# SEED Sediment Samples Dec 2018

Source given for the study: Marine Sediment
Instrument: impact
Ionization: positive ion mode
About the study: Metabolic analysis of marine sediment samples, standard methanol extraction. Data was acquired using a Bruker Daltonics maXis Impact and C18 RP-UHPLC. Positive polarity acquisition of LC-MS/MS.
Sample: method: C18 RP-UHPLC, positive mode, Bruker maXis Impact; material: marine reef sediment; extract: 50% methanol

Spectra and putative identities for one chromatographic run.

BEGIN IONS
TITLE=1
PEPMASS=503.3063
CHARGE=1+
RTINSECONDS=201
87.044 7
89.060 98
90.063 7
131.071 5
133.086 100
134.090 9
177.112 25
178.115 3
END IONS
[M+H]+ of undecaethylene glycol (C22H46O12); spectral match. C(COCCOCCOCCOCCOCCOCCOCCOCCO)OCCOCCO.
Annotated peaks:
- 177.112 C8H17O4+ from *CCOCCOCCOCCO
- 133.086 C6H13O3+ from *CCOCCOCCO
- 131.071 C6H11O3+
- 89.060 C4H9O2+ from *CCOCCO
- 87.044 C4H7O2+

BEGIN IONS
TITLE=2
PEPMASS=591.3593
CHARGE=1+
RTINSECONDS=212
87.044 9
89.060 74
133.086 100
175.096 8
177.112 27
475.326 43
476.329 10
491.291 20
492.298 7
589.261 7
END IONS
Level 3: C26H54O14 | [M+H]+ | HO-PEG13-OH or isomer | O(CCOCCO)CCOCCOCCOCCOCCOCCOCCOCCOCCOCCOCCO.
Annotated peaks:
- 177.112 C8H17O4+
- 175.096 C8H15O4+
- 133.086 C6H13O3+
- 89.060 C4H9O2+
- 87.044 C4H7O2+

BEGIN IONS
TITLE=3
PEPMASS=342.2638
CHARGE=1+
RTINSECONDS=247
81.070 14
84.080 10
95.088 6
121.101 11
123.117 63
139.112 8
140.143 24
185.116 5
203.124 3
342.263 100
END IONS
Composition C19H36NO4+; not identified further. Class: Fatty Acyls. Confidence 1.00.
Annotated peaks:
- 342.263 precursor
- 140.143 C9H18N+
- 139.112 C9H15O+
- 123.117 C9H15+
- 121.101 C9H13+
- 84.080 C5H10N+
- 81.070 C6H9+
